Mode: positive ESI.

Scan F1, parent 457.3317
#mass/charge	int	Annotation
95.085	30.9	C7H11+
107.086	23.6	C8H11+
109.100	33.3	C8H13+
119.088	26.9
121.101	69.1	C9H13+
133.100	28.1	C10H13+
135.118	39.8	C10H15+
145.101	65.9	C11H13+
147.117	35.2	C11H15+
149.098	74.1
149.133	44.8	C11H17+
157.102	29.7	C12H13+
159.119	50.3
161.134	66.7	C12H17+
163.149	23.0	C12H19+
165.128	23.4	C11H17O+
171.116	23.2	C13H15+
173.133	49.1	C13H17+
175.149	86.1	C13H19+
177.164	43.8	C13H21+
185.132	60.6	C14H17+
187.150	89.1	C14H19+
189.164	100.0	C14H21+
199.148	31.3	C15H19+
201.165	47.9	C15H21+
203.144	39.2	C14H19O+
203.179	21.2	C15H23+
207.175	28.5	C14H23O+
215.175	28.3
217.160	20.0	C15H21O+
231.138	33.9	C15H19O2+
233.154	45.3	C15H21O2+
314.273	20.2
393.311	23.4
411.323	40.4	C28H43O2+ (loss of CH2O2)
439.317	27.5
Composition C29H45O4+; not identified further. Confidence 1.00. Eluted at 208 s.

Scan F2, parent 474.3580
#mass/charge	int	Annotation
119.086	14.3	C9H11+
121.101	19.9	C9H13+
133.102	20.3	C10H13+
135.118	11.7	C10H15+
147.116	11.5	C11H15+
149.097	100.0	C10H13O+
150.101	15.3
159.118	14.5	C12H15+
161.133	26.9	C12H17+
163.147	14.3	C12H19+
171.117	15.5	C13H15+
173.133	37.7	C13H17+
175.149	30.2	C13H19+
177.164	19.9	C13H21+
185.135	37.3
187.149	37.7	C14H19+
189.163	30.2	C14H21+
193.160	30.9	C13H21O+
199.149	17.2	C15H19+
201.164	17.5	C15H21+
205.160	16.9	C14H21O+
207.176	14.1	C14H23O+
217.158	25.4	C15H21O+
231.139	28.1	C15H19O2+
233.153	28.7	C15H21O2+
245.154	17.5	C16H21O2+
247.170	12.5	C16H23O2+
327.267	17.7	C23H35O+
355.262	14.1	C24H35O2+
393.314	29.8	C28H41O+ (loss of CH7NO3)
411.325	62.3	C28H43O2+ (loss of CH5NO2)
412.328	19.8
421.309	22.3	C29H41O2+ (loss of 2 H2O + NH3)
439.318	47.0	C29H43O3+ (loss of H2O + NH3)
440.323	12.7
457.330	17.8	C29H45O4+ (loss of NH3)
C29H48NO4+; most likely C29H44O4 as [M+NH4]+. No structure assigned. Confidence 0.99. Eluted at 211 s.
Structure candidates for C29H44O4 [M+NH4]+, most likely first: CC(C)=CCCC1=C2C(CC3(C)C2CC(O)C2C4(C)CCC(O)C(C)C4CCC23C)OC1=O (0.06); 30-Norhederagenin, C=C1CCC2(C(=O)O)CCC3(C)C(=CCC4C5(C)CCC(O)C(C)(CO)C5CCC43C)C2C1 (0.03); CC1CCCC2(C(=O)O)CCC3(C)C(=CCC4C5(C)CC(=O)C(O)C(C)(C)C5CCC43C)C12 (0.03); something else (0.88)

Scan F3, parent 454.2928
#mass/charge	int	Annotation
93.071	6.6	C7H9+
107.086	9.8	C8H11+
109.099	10.6
119.086	16.0	C9H11+
121.102	10.9	C9H13+
133.100	11.0	C10H13+
135.116	7.7	C10H15+
145.103	10.6
147.118	12.1	C11H15+
149.097	28.2	C10H13O+
149.134	8.1	C11H17+
155.011	7.9	C3H8O5P+
159.119	9.7
161.134	15.9	C12H17+
163.148	7.0	C12H19+
171.117	9.9	C13H15+
173.132	11.9	C13H17+
175.148	14.9	C13H19+
177.164	7.2	C13H21+
185.135	16.7
187.148	20.9	C14H19+
189.163	16.8	C14H21+
193.158	12.2	C13H21O+
199.148	14.6	C15H19+
201.163	7.0	C15H21+
203.144	6.6	C14H19O+
203.180	8.0	C15H23+
217.160	10.3	C15H21O+
231.141	13.0
233.154	9.7	C15H21O2+
257.246	7.0
282.278	27.3	C18H36NO+
313.273	100.0	C19H37O3+
314.276	23.4
411.326	10.4
421.309	8.3
Fragments are those of a lysophosphatidylethanolamine. Mass fits LPE 16:0, C21H44NO7P, as [M+H]+. Eluted at 212 s.

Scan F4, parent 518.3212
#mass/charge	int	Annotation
85.101	5.0	C6H13+
86.095	8.7
95.081	6.5
104.108	36.7	C5H14NO+
105.071	4.5	C8H9+
113.032	5.3
119.088	4.9
124.087	4.9
129.056	4.4	C6H9O3+
146.981	20.8	C2H5NaO4P+
148.133	4.7	C7H18NO2+
149.098	5.8	C10H13O+
150.100	5.0
172.107	4.8
176.974	4.3
181.024	4.4	C3H11NaO5P+
184.075	57.0
189.167	4.2
202.083	4.3
217.158	6.1
222.065	5.0
235.173	4.2
249.071	4.2
313.274	31.7	C19H37O3+
314.277	7.2
315.281	4.5
366.014	4.2
414.342	4.2
415.221	7.5	C19H37NaO6P+
459.137	8.0
459.248	100.0	C21H41NaO7P+ (loss of C3H9N)
460.253	32.3
461.254	14.6
479.326	7.8
516.341	8.8
518.322	8.8	C24H50NNaO7P+ precursor
Lipid LPC 16:0 (C24H50NO7P, [M+Na]+); chains and positions are not fixed. Confidence 0.91. Eluted at 216 s.

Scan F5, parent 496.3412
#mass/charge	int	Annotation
85.026	3.9
85.105	3.0
86.096	4.9	C5H12N+
87.097	3.6
95.085	3.0
98.985	5.5	H4O4P+
104.108	16.4	C5H14NO+
109.100	3.0
125.000	7.8	C2H6O4P+
133.101	3.0
151.149	4.8	C11H19+
159.118	4.5	C12H15+
161.137	3.2
162.972	3.4
163.149	2.9
165.093	3.2
171.093	3.0
175.147	3.3
184.074	100.0	C5H15NO4P+
185.076	12.7
186.077	4.5
187.155	3.7
191.147	4.6
193.084	3.4
229.078	3.0
240.100	3.0
247.159	3.0
313.275	11.2	C19H37O3+
393.312	3.5
451.292	3.3
453.198	3.1
478.327	3.9
479.311	7.6	C24H48O7P+ (loss of NH3)
493.307	3.4
494.352	4.7
496.336	13.3	C24H51NO7P+ precursor
Lipid: LPC 16:0 (C24H50NO7P, [M+H]+). Eluted at 224 s.

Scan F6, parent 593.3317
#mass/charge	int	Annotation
81.931	2.0
82.904	2.1
119.088	2.1
152.110	1.9
159.105	2.0
166.061	1.9
180.103	54.5	C10H14NO2+
181.106	4.9
184.071	3.7
187.106	2.2
188.090	2.1
192.104	2.3
193.152	2.0
213.104	2.0
218.154	2.0
219.110	2.0
239.065	2.1
241.120	3.2
259.147	2.7
273.151	3.7
289.153	3.3
293.202	2.6
294.201	2.0
301.092	2.8
301.155	100.0	C17H21N2O3+
302.158	23.8
303.164	3.3
321.240	2.0
343.166	2.1
353.183	2.2
448.184	2.0
478.289	2.1
553.244	2.1
573.359	2.1
590.905	2.3
591.409	2.6
Composition C33H45N4O6+; not identified further. Confidence 1.00. Eluted at 243 s.

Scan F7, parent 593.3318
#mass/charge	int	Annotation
87.046	1.1
120.083	1.2
121.027	1.1
126.027	1.4
126.092	2.1
127.048	1.4
130.050	1.3
133.080	1.3
138.091	1.1
143.072	1.1
147.018	1.1
152.019	1.1
159.022	1.2
164.099	1.1
180.102	43.0	C10H14NO2+
181.106	4.9
210.126	1.2
224.159	1.4
233.137	1.4
241.133	1.2
247.165	1.1
273.158	4.6
289.147	1.1
301.154	100.0	C17H21N2O3+
302.157	22.0
303.163	2.3
305.191	1.3
315.180	1.2
387.323	1.3
407.214	1.3
416.757	1.1
466.226	1.1
468.240	1.1
540.244	1.1
552.303	1.2
591.404	1.9
Composition C33H45N4O6+; not identified further. Confidence 1.00. Eluted at 244 s.

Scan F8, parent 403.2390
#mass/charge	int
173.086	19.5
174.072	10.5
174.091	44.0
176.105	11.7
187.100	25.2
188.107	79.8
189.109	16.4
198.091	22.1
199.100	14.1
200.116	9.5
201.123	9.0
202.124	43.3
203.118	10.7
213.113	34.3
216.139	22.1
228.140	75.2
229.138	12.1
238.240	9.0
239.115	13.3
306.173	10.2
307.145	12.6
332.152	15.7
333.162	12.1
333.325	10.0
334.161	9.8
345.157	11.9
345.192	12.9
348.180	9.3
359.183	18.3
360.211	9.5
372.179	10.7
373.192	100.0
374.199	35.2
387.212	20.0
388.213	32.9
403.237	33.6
Not annotated. Eluted at 297 s.

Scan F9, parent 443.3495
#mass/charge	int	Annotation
93.071	34.2	C7H9+
105.070	35.4	C8H9+
107.085	36.2	C8H11+
109.100	55.7	C8H13+
119.086	22.8	C9H11+
121.100	54.5	C9H13+
123.118	24.8	C9H15+
133.101	52.4	C10H13+
135.118	100.0	C10H15+
136.123	26.0
137.097	23.6	C9H13O+
145.103	39.4
146.109	23.2
147.118	54.1	C11H15+
159.114	35.8
161.134	71.6	C12H17+
163.146	36.2
173.135	39.8
175.147	79.7	C13H19+
176.158	23.6
177.165	48.8	C13H21+
183.122	38.2
187.148	41.1	C14H19+
189.164	53.3	C14H21+
190.167	26.8
193.185	24.4
201.165	37.4	C15H21+
203.182	32.5	C15H23+
213.163	31.3	C16H21+
227.176	32.5
233.191	25.2	C16H25O+
283.258	27.6
407.329	40.7	C29H43O+ (loss of 2 H2O)
425.339	37.8	C29H45O2+ (loss of H2O)
426.334	30.5
440.415	34.6
Ion formula probably C29H47O3+. Confidence 0.57. Eluted at 297 s.

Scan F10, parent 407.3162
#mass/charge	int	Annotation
84.918	4.6
95.050	4.3	C6H7O+
95.086	9.4	C7H11+
97.103	5.2
111.040	4.9
123.045	100.0	C7H7O2+
124.046	7.8
125.049	4.5
125.128	4.1
133.104	4.4
136.071	4.3
137.021	4.4
137.061	12.6	C8H9O2+
149.059	4.0
149.097	4.4	C10H13O+
158.111	4.1
159.115	8.0
163.075	9.3	C10H11O2+
165.091	5.3	C10H13O2+
175.117	4.1
176.112	4.0
184.073	12.2
203.185	6.4
212.111	5.4
219.175	4.6	C15H23O+
235.175	4.6
250.195	4.1
328.182	4.3
331.332	4.5
333.329	5.4
355.274	4.4
361.308	10.9	C24H41O2+ (loss of CH2O2)
362.305	4.8
389.303	14.5	C25H41O3+ (loss of H2O)
405.246	4.1
405.343	4.4
Composition C25H43O4+; not identified further. Confidence 0.97. Eluted at 307 s.

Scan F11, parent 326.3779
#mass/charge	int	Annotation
108.093	2.6
122.107	2.0
146.061	2.1
151.072	1.6
158.106	2.4
164.155	2.2
173.078	2.1
179.087	2.0
184.184	2.2
184.207	4.5	C12H26N+
186.221	34.2	C12H28N+
187.225	7.4
297.118	2.6
305.883	2.1
326.378	100.0	C22H48N+ precursor
[M]+ of C22H48N: Didecyl-dimethylammonium, CCCCCCCCCC[N+](C)(C)CCCCCCCCCC, or an isomer much like it. Confidence 0.94. Eluted at 321 s.
Structure candidates for C22H48N [M]+, most likely first: Didecyl-dimethylammonium, CCCCCCCCCC[N+](C)(C)CCCCCCCCCC (0.33); something else (0.67)

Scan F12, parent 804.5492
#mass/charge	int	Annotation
81.070	1.0
86.096	1.8
98.985	1.4
104.108	1.2
109.102	1.3
125.000	4.5	C2H6O4P+
146.983	30.3
147.988	2.5
164.995	1.5
177.065	1.2
184.074	100.0	C5H15NO4P+
185.077	4.3
247.244	1.5
313.273	1.0
441.226	1.6
465.235	1.2
489.243	1.4
491.259	1.1
539.518	2.1
540.525	1.6
599.502	2.0
601.514	6.5
602.515	1.3
603.531	2.5
621.484	6.2
622.493	2.4
623.501	14.0
624.449	1.3
624.502	2.8
625.517	8.3
745.477	3.0
746.476	2.1
747.489	4.4
748.491	2.2
749.506	3.7
804.541	6.7
Lipid PC 38:7 (C46H78NO8P, [M+H]+); chains and positions are not fixed. Confidence 0.91. Eluted at 375 s.

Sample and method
Source: Mus musculus
Acquired on: impact
Study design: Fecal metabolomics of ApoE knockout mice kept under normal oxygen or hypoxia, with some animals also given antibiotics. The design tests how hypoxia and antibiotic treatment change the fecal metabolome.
Genotype: ApoE knockout
Material: feces
Data set: ApoE-Knockout Mice Hypoxia Antibiotics
MassIVE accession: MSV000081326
